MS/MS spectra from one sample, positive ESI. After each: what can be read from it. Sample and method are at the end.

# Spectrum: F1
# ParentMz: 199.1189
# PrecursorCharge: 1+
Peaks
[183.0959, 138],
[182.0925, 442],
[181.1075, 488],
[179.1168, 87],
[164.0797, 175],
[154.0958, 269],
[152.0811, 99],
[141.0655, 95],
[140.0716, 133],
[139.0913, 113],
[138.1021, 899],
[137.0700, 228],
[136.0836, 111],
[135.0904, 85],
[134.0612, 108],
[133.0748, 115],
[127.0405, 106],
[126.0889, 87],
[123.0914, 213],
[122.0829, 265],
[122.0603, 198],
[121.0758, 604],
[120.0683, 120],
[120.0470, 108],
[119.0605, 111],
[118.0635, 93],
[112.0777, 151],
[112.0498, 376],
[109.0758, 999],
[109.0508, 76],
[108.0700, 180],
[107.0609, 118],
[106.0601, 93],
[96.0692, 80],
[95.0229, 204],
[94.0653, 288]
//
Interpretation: Ion C8H15N4O2+, likely [M+H]+ of C8H14N4O2; structure open. Retention time: 24 s.
Annotated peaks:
- m/z 94.0653 C6H8N+
- m/z 95.0229 C4H3N2O+
- m/z 107.0609 C6H7N2+ (C2H8N2O2 lost)
- m/z 109.0508 C4H5N4+ (C4H10O2 lost)
- m/z 109.0758 C6H9N2+ (C2H6N2O2 lost)
- m/z 112.0498 C4H6N3O+ (C4H9NO lost)
- m/z 119.0605 C7H7N2+ (CH8N2O2 lost)
- m/z 120.0683 C7H8N2+•
- m/z 121.0758 C7H9N2+ (CH6N2O2 lost)
- m/z 122.0603 C7H8NO+ (CH7N3O lost)
- m/z 122.0829 C7H10N2+•
- m/z 123.0914 C7H11N2+ (CH4N2O2 lost)
- m/z 137.0700 C7H9N2O+ (CH6N2O lost)
- m/z 138.1021 C7H12N3+ (CH3NO2 lost)
- m/z 140.0716 C7H10NO2+ (CH5N3 lost)
- m/z 141.0655 C6H9N2O2+ (C2H6N2 lost)
- m/z 152.0811 C7H10N3O+ (CH5NO lost)
- m/z 181.1075 C8H13N4O+ (H2O lost)
- m/z 182.0925 C8H12N3O2+ (NH3 lost)

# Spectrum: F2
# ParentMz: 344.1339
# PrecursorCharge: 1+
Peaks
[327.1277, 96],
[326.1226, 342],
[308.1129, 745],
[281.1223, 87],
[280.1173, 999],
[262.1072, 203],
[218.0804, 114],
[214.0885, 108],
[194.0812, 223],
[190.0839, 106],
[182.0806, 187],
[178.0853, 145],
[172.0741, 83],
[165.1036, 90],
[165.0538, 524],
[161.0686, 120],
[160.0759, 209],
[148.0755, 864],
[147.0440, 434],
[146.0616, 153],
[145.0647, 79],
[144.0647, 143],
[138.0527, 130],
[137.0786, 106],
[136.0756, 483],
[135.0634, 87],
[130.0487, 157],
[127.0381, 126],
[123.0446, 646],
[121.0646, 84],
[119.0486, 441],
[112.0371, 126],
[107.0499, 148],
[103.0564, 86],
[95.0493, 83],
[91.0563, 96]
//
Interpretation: Ion formula C15H22NO8+; adduct and structure open. Likely class: Carboxylic acids and derivatives. Retention time: 34 s.
Annotated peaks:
- m/z 95.0493 C6H7O+
- m/z 107.0499 C7H7O+
- m/z 119.0486 C8H7O+
- m/z 121.0646 C8H9O+
- m/z 123.0446 C7H7O2+
- m/z 127.0381 C6H7O3+
- m/z 130.0487 C5H8NO3+
- m/z 136.0756 C8H10NO+
- m/z 144.0647 C6H10NO3+
- m/z 145.0647 C10H9O+
- m/z 147.0440 C9H7O2+
- m/z 148.0755 C9H10NO+
- m/z 160.0759 C10H10NO+
- m/z 165.0538 C9H9O3+
- m/z 178.0853 C10H12NO2+
- m/z 182.0806 C9H12NO3+
- m/z 194.0812 C10H12NO3+
- m/z 218.0804 C12H12NO3+
- m/z 262.1072 C14H16NO4+ (CH6O4 lost)
- m/z 280.1173 C14H18NO5+ (CH2O2 + H2O lost)
- m/z 308.1129 C15H18NO6+ (2 H2O lost)
- m/z 326.1226 C15H20NO7+ (H2O lost)

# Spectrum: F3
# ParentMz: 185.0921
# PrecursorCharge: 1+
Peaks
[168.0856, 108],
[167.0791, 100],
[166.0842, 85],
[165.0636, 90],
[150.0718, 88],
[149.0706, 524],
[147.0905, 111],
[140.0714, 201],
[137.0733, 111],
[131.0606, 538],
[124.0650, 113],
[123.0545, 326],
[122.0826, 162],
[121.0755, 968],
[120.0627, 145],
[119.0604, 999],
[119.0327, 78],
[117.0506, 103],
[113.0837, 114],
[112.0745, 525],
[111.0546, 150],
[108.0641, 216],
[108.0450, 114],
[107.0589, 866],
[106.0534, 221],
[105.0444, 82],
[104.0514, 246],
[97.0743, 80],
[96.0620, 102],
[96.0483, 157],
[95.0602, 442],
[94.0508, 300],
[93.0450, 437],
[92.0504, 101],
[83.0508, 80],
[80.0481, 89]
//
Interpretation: Ion C8H13N2O3+, likely [M+H]+ of C8H12N2O3; structure open. Likely class: Diazines. Retention time: 40 s.
Annotated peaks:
- m/z 92.0504 C6H6N+ (C2H7NO3 lost)
- m/z 93.0450 C5H5N2+ (C3H8O3 lost)
- m/z 94.0508 C2H8NO3+ (C6H5N lost)
- m/z 95.0602 C5H7N2+ (C3H6O3 lost)
- m/z 105.0444 C6H5N2+ (C2H8O3 lost)
- m/z 106.0534 C6H6N2+•
- m/z 108.0450 C6H6NO+ (C2H7NO2 lost)
- m/z 111.0546 C5H7N2O+ (C3H6O2 lost)
- m/z 112.0745 C6H10NO+ (C2H3NO2 lost)
- m/z 119.0604 C7H7N2+ (CH6O3 lost)
- m/z 121.0755 C7H9N2+ (CH2O2 + H2O lost)
- m/z 122.0826 C7H10N2+•
- m/z 123.0545 C6H7N2O+ (C2H6O2 lost)
- m/z 131.0606 C8H7N2+ (3 H2O lost)
- m/z 140.0714 C7H10NO2+ (CH3NO lost)
- m/z 149.0706 C8H9N2O+ (2 H2O lost)
Candidates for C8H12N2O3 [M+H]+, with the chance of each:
- 4-pyrazin-2-ylbutane-1,2,3-triol, OCC(O)C(O)Cc1cnccn1, p=0.49
- 3-[3-(hydroxymethyl)pyrazin-2-yl]propane-1,2-diol, OCc1nccnc1CC(O)CO, p=0.04
- not listed, p=0.47

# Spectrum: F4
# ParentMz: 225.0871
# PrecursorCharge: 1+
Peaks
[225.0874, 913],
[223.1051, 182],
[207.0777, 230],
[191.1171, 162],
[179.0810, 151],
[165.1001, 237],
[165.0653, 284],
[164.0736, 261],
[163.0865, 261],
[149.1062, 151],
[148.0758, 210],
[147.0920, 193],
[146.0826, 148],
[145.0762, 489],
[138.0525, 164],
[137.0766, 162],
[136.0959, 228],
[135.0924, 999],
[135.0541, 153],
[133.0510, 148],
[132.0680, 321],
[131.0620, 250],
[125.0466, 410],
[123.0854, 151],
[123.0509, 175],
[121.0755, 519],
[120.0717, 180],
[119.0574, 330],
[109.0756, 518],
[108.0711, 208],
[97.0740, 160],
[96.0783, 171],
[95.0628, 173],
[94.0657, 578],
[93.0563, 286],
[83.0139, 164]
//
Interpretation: Ion C10H13N2O4+, likely [M+H]+ of C10H12N2O4; structure open. Retention time: 43 s.
Annotated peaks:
- m/z 83.0139 C4H3O2+
- m/z 93.0563 C6H7N+•
- m/z 94.0657 C6H8N+
- m/z 109.0756 C6H9N2+
- m/z 121.0755 C7H9N2+
- m/z 125.0466 C6H7NO2+•
- m/z 132.0680 C8H8N2+•
- m/z 133.0510 C8H7NO+•
- m/z 135.0541 C7H7N2O+ (C3H6O3 lost)
- m/z 135.0924 C8H11N2+ (C2H2O4 lost)
- m/z 145.0762 C9H9N2+ (CH4O4 lost)
- m/z 147.0920 C9H11N2+ (CH2O4 lost)
- m/z 148.0758 C9H10NO+ (CH3NO3 lost)
- m/z 163.0865 C9H11N2O+ (CH2O3 lost)
- m/z 165.0653 C8H9N2O2+ (C2H4O2 lost)
- m/z 179.0810 C9H11N2O2+ (CH2O2 lost)
- m/z 207.0777 C10H11N2O3+ (H2O lost)
- m/z 225.0874 C10H13N2O4+ precursor

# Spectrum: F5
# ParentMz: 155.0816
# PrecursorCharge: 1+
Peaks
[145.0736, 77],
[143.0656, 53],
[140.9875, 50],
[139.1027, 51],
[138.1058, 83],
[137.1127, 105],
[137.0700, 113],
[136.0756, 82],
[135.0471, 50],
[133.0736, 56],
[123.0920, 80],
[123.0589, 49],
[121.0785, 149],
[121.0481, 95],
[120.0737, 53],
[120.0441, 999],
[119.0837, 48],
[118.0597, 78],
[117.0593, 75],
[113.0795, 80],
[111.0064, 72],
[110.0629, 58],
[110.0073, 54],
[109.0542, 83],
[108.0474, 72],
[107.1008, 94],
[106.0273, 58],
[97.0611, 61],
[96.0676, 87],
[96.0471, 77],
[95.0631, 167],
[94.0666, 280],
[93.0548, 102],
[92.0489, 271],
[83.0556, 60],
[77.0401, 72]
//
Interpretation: Ion formula C7H11N2O2+; adduct and structure open. Retention time: 46 s.
Annotated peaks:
- m/z 92.0489 C6H6N+ (CH5NO2 lost)
- m/z 120.0441 C7H6NO+ (H2O + NH3 lost)
- m/z 137.0700 C7H9N2O+ (H2O lost)

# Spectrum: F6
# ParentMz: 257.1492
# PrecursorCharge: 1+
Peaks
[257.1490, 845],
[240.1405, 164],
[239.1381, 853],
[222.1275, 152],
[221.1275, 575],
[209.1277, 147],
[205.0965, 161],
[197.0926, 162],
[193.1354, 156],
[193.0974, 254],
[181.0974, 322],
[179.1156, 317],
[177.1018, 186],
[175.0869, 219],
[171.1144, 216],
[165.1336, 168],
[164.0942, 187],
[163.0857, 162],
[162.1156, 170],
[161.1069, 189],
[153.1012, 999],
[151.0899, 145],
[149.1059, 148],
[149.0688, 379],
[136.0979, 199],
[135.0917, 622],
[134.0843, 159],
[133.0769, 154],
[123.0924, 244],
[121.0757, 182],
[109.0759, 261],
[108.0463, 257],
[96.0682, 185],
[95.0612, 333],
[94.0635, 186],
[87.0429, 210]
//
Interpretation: Best ion formula, uncertain: C12H21N2O4+. Retention time: 58 s.
Annotated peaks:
- m/z 87.0429 C4H7O2+
- m/z 95.0612 C5H7N2+
- m/z 109.0759 C6H9N2+
- m/z 121.0757 C7H9N2+
- m/z 123.0924 C7H11N2+
- m/z 133.0769 C8H9N2+
- m/z 134.0843 C8H10N2+•
- m/z 135.0917 C8H11N2+
- m/z 153.1012 C8H13N2O+
- m/z 161.1069 C10H13N2+ (C2H8O4 lost)
- m/z 162.1156 C10H14N2+•
- m/z 163.0857 C9H11N2O+ (C3H10O3 lost)
- m/z 164.0942 C9H12N2O+•
- m/z 175.0869 C10H11N2O+ (C2H10O3 lost)
- m/z 177.1018 C10H13N2O+ (C2H8O3 lost)
- m/z 181.0974 C9H13N2O2+ (C3H8O2 lost)
- m/z 193.0974 C10H13N2O2+ (C2H8O2 lost)
- m/z 197.0926 C9H13N2O3+ (C3H8O lost)
- m/z 205.0965 C11H13N2O2+ (CH8O2 lost)
- m/z 209.1277 C11H17N2O2+ (CH4O2 lost)
- m/z 221.1275 C12H17N2O2+ (2 H2O lost)
- m/z 239.1381 C12H19N2O3+ (H2O lost)
- m/z 257.1490 C12H21N2O4+ precursor
Candidates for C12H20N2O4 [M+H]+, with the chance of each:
- 4-[5-(3,4-dihydroxybutyl)pyrazin-2-yl]butane-1,2-diol, OCC(O)CCc1cnc(CCC(O)CO)cn1, p=0.12
- not listed, p=0.88

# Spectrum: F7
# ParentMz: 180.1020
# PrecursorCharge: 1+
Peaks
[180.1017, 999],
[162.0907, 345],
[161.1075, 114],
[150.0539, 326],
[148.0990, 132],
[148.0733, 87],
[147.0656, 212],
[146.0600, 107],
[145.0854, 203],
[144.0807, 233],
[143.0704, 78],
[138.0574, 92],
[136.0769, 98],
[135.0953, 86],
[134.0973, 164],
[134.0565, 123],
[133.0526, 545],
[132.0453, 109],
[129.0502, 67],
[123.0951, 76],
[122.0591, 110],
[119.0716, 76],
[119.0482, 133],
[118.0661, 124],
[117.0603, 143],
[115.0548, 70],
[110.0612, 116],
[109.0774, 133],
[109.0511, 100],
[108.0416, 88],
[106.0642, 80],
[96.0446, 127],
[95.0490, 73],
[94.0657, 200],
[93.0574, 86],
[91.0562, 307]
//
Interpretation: Ion C10H14NO2+, likely [M+H]+ of C10H13NO2; structure open. Retention time: 58 s.
Annotated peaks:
- m/z 93.0574 C6H7N+•
- m/z 94.0657 C6H8N+ (C4H6O2 lost)
- m/z 95.0490 C6H7O+ (C4H7NO lost)
- m/z 96.0446 C5H6NO+ (C5H8O lost)
- m/z 106.0642 C7H8N+ (C3H6O2 lost)
- m/z 109.0511 C6H7NO+•
- m/z 110.0612 C6H8NO+ (C4H6O lost)
- m/z 115.0548 C9H7+ (CH7NO2 lost)
- m/z 118.0661 C8H8N+ (C2H6O2 lost)
- m/z 119.0482 C8H7O+ (C2H7NO lost)
- m/z 119.0716 C8H9N+•
- m/z 122.0591 C7H8NO+ (C3H6O lost)
- m/z 132.0453 C8H6NO+ (C2H8O lost)
- m/z 133.0526 C8H7NO+•
- m/z 134.0973 C9H12N+ (CH2O2 lost)
- m/z 144.0807 C10H10N+ (2 H2O lost)
- m/z 146.0600 C9H8NO+ (CH6O lost)
- m/z 150.0539 C8H8NO2+ (C2H6 lost)
- m/z 162.0907 C10H12NO+ (H2O lost)
- m/z 180.1017 C10H14NO2+ precursor

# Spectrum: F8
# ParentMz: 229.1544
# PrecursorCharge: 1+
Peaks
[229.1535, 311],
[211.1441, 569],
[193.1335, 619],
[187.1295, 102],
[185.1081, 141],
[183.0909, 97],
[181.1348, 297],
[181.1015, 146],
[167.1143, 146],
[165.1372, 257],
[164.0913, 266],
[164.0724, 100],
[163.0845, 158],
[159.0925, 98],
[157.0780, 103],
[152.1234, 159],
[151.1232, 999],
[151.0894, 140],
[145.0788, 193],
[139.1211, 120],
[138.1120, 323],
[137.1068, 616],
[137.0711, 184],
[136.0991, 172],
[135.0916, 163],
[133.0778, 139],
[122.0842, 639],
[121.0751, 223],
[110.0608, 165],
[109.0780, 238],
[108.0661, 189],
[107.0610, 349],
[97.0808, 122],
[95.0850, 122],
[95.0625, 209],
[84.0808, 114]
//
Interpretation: Ion C11H21N2O3+, likely [M+H]+ of C11H20N2O3; structure open. Retention time: 60 s.
Annotated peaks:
- m/z 84.0808 C5H10N+
- m/z 95.0850 C7H11+
- m/z 107.0610 C6H7N2+
- m/z 108.0661 C3H10NO3+
- m/z 110.0608 C6H8NO+
- m/z 121.0751 C7H9N2+
- m/z 122.0842 C7H10N2+•
- m/z 135.0916 C8H11N2+ (C3H10O3 lost)
- m/z 136.0991 C8H12N2+•
- m/z 137.1068 C8H13N2+ (C3H8O3 lost)
- m/z 151.1232 C9H15N2+ (C2H6O3 lost)
- m/z 159.0925 C10H11N2+ (CH10O3 lost)
- m/z 165.1372 C10H17N2+ (CH2O2 + H2O lost)
- m/z 181.1348 C10H17N2O+ (CH4O2 lost)
- m/z 193.1335 C11H17N2O+ (2 H2O lost)
- m/z 211.1441 C11H19N2O2+ (H2O lost)
- m/z 229.1535 C11H21N2O3+ precursor

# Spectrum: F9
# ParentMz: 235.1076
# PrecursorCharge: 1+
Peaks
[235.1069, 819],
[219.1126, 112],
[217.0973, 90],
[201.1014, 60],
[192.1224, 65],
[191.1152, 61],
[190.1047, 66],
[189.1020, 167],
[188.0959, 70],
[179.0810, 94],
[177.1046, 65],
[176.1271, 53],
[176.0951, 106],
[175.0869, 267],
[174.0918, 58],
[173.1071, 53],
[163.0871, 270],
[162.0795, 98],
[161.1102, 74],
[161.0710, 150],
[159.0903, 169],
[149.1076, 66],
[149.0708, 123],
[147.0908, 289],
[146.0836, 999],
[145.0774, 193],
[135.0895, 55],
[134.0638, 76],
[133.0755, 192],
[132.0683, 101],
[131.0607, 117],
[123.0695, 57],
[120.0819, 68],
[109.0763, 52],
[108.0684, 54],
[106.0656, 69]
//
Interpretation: Ion formula C12H15N2O3+; adduct and structure open. Retention time: 60 s.
Annotated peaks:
- m/z 106.0656 C7H8N+
- m/z 109.0763 C6H9N2+
- m/z 120.0819 C8H10N+
- m/z 131.0607 C8H7N2+
- m/z 132.0683 C8H8N2+•
- m/z 133.0755 C8H9N2+
- m/z 146.0836 C9H10N2+•
- m/z 147.0908 C9H11N2+ (C3H4O3 lost)
- m/z 149.0708 C8H9N2O+ (C4H6O2 lost)
- m/z 149.1076 C9H13N2+ (C3H2O3 lost)
- m/z 161.0710 C9H9N2O+ (C3H6O2 lost)
- m/z 163.0871 C9H11N2O+ (C3H4O2 lost)
- m/z 173.1071 C11H13N2+ (CH2O3 lost)
- m/z 174.0918 C11H12NO+ (CH3NO2 lost)
- m/z 175.0869 C10H11N2O+ (C2H4O2 lost)
- m/z 176.0951 C10H12N2O+•
- m/z 179.0810 C9H11N2O2+ (C3H4O lost)
- m/z 189.1020 C11H13N2O+ (CH2O2 lost)
- m/z 217.0973 C12H13N2O2+ (H2O lost)
- m/z 235.1069 C12H15N2O3+ precursor

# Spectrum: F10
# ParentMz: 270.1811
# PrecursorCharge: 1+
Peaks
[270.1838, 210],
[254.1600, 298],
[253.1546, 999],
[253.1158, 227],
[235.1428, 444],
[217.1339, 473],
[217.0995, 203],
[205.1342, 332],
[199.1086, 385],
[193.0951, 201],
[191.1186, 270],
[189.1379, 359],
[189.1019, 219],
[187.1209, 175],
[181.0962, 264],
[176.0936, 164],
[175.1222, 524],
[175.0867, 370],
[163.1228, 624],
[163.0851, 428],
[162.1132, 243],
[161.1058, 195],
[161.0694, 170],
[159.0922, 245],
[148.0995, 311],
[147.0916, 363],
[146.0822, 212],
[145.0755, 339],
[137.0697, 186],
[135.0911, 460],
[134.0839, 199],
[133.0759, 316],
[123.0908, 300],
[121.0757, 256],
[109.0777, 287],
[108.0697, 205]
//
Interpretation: Best ion formula, uncertain: C13H24N3O3+. Retention time: 107 s.
Annotated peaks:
- m/z 121.0757 C7H9N2+
- m/z 123.0908 C7H11N2+
- m/z 133.0759 C8H9N2+
- m/z 134.0839 C8H10N2+•
- m/z 135.0911 C8H11N2+
- m/z 137.0697 C7H9N2O+
- m/z 145.0755 C9H9N2+
- m/z 146.0822 C6H12NO3+
- m/z 147.0916 C9H11N2+
- m/z 148.0995 C9H12N2+•
- m/z 159.0922 C10H11N2+
- m/z 162.1132 C7H16NO3+
- m/z 163.1228 C10H15N2+
- m/z 175.0867 C10H11N2O+ (C3H13NO2 lost)
- m/z 175.1222 C11H15N2+ (C2H9NO3 lost)
- m/z 176.0936 C10H12N2O+•
- m/z 181.0962 C9H13N2O2+ (C4H11NO lost)
- m/z 189.1019 C11H13N2O+ (C2H11NO2 lost)
- m/z 189.1379 C12H17N2+ (CH7NO3 lost)
- m/z 191.1186 C11H15N2O+ (C2H9NO2 lost)
- m/z 199.1086 C9H15N2O3+ (C4H9N lost)
- m/z 205.1342 C12H17N2O+ (CH7NO2 lost)
- m/z 217.1339 C13H17N2O+ (2 H2O + NH3 lost)
- m/z 235.1428 C13H19N2O2+ (H2O + NH3 lost)
- m/z 253.1546 C13H21N2O3+ (NH3 lost)
- m/z 270.1838 C13H24N3O3+ precursor

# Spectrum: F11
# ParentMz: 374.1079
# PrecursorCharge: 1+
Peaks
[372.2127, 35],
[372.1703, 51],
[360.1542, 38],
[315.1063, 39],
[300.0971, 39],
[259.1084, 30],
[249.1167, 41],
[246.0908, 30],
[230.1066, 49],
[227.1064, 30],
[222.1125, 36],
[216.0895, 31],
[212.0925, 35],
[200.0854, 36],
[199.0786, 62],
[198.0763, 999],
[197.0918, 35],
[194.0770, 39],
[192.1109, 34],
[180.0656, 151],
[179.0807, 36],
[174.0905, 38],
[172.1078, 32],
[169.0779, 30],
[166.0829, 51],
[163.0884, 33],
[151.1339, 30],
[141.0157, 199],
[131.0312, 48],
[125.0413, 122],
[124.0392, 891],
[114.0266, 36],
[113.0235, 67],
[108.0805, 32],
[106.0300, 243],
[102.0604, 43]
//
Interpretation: Ion C15H20NO10+, likely [M+H]+ of C15H19NO10; structure open. Likely class: Organooxygen compounds. Retention time: 113 s.
Annotated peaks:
- m/z 113.0235 C5H5O3+
- m/z 124.0392 C6H6NO2+
- m/z 180.0656 C9H10NO3+
- m/z 198.0763 C9H12NO4+
Candidates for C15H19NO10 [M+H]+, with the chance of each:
- O=C(OCC(O)COC1OC(C(=O)O)C(O)C(O)C1O)c1cccnc1 (in silico), p=0.15
- O=C(OCC(CO)OC1OC(C(=O)O)C(O)C(O)C1O)c1cccnc1 (in silico), p=0.06
- not listed, p=0.79

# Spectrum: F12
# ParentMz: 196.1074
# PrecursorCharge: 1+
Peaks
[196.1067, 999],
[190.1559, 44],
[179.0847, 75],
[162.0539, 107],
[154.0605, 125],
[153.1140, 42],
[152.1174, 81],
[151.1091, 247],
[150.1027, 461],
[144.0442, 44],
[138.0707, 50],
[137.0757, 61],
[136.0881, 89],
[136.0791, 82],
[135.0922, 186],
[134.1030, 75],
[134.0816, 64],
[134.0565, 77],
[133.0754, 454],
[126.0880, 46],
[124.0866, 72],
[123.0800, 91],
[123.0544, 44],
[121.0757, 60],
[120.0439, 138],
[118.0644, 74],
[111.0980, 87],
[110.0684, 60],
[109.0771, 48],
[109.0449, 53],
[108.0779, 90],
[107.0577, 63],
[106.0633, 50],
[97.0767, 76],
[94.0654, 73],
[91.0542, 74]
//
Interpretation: Ion formula C9H14N3O2+; adduct and structure open. Retention time: 118 s.
Annotated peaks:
- m/z 91.0542 C7H7+
- m/z 94.0654 C6H8N+
- m/z 97.0767 C5H9N2+ (C4H5NO2 lost)
- m/z 109.0771 C6H9N2+ (C3H5NO2 lost)
- m/z 118.0644 C8H8N+ (CH6N2O2 lost)
- m/z 120.0439 C7H6NO+ (C2H8N2O lost)
- m/z 121.0757 C7H9N2+ (C2H5NO2 lost)
- m/z 123.0544 C6H7N2O+ (C3H7NO lost)
- m/z 123.0800 C8H11O+ (CH3N3O lost)
- m/z 124.0866 C6H10N3+ (C3H4O2 lost)
- m/z 133.0754 C8H9N2+ (CH5NO2 lost)
- m/z 135.0922 C8H11N2+ (CH3NO2 lost)
- m/z 150.1027 C8H12N3+ (CH2O2 lost)
- m/z 151.1091 C8H13N3+•
- m/z 152.1174 C8H14N3+ (CO2 lost)
- m/z 154.0605 C6H8N3O2+ (C3H6 lost)
- m/z 196.1067 C9H14N3O2+ precursor

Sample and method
Sample origin: Solanum tuberosum
Instrument: maXis Impact
Study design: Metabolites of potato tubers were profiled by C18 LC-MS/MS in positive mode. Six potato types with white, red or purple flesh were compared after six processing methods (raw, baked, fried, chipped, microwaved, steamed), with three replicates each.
Treatment: Fries
Material: potato tuber
Strain: Atlantic
Method: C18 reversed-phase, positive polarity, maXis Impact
Flesh color: White
Project: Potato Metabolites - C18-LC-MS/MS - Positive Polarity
